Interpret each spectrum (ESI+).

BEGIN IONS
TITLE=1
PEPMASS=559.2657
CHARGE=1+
119.0856 62 C9H11+
120.0872 7
143.0723 13 C10H9N+•
144.0802 58 C10H10N+
145.0835 9
147.1163 56 C11H15+
148.1213 7
156.0813 8 C11H10N+
175.1098 21
188.0707 34 C11H10NO2+
193.1219 47 C12H17O2+
194.1253 9
200.0701 11 C12H10NO2+
205.0975 21 C11H13N2O2+
217.0966 100 C12H13N2O2+
218.1002 17
362.1759 14 C23H24NO3+ (loss of C6H15NO6)
380.1865 61 C23H26NO4+ (loss of C6H13NO5)
381.1875 16
397.2128 34 C23H29N2O4+ (loss of C6H10O5)
398.2147 11
542.2431 7
END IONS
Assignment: Ion C29H39N2O9+, likely [M+H]+ of C29H38N2O9; structure open. RT = 4.4 min

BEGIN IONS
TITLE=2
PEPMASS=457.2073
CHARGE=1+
107.0861 14 C8H11+
109.0647 4 C7H9O+
121.1011 13 C9H13+
125.0962 7 C8H13O+
127.0386 5 C6H7O3+
133.1012 100 C10H13+
134.1046 11
135.0807 18 C9H11O+
135.1167 6 C10H15+
137.0958 98 C9H13O+
138.0997 8
147.1172 5 C11H15+
149.0955 8 C10H13O+
149.1324 34 C11H17+
150.1362 4
151.1115 42 C10H15O+
163.1483 9 C12H19+
165.1277 5 C11H17O+
173.1328 14 C13H17+
191.1431 70 C13H19O+
192.1462 12
209.1537 19 C13H21O2+
END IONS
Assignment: Ion C22H33O10+, likely [M+H]+ of C22H32O10; structure open. Class: Fatty Acyls. RT = 4.3 min.
Candidates for C22H32O10 [M+H]+, with the chance of each: CC1=CC(=O)CC(C)(C)C1C=CC(C)OC1OC(COC(=O)CC(=O)O)C(O)C(O)C1O (in silico), p=19% | none of these, p=81%

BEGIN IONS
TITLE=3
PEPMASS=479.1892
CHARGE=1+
120.0824 6
151.1102 4 C8H16NaO+
186.0232 4
191.1435 4 C13H19O+
195.1734 6 C13H23O+
229.0847 8 C14H13O3+
231.1340 11
271.0416 15 C9H12NaO8+
289.0523 9 C9H14NaO9+ (loss of C13H18O)
307.1254 6
321.1237 4
375.1815 5 C21H27O6+ (loss of CH5NaO4)
393.1851 27
394.1826 6
409.1505 6 C20H25O9+ (loss of C2H7NaO)
410.1545 4
417.1844 5
435.1996 67 C21H32NaO8+ (loss of CO2)
436.2045 16
437.2122 7
451.1672 4
479.1877 100 C22H32NaO10+ precursor
END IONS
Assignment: Ion C22H32NaO10+, likely [M+Na]+ of C22H32O10; structure open. RT = 4.3 min.
Candidates for C22H32O10 [M+Na]+, with the chance of each: CC1=CC(=O)CC(C)(C)C1C=CC(C)OC1OC(COC(=O)CC(=O)O)C(O)C(O)C1O (in silico), p=19% | none of these, p=81%

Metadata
Source given for the study: food metagenome
Instrument: maXis
Material: food
Extract: ethanol-water
Method: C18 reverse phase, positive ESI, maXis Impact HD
Dataset: GFOP - Food - Plate1-26;28
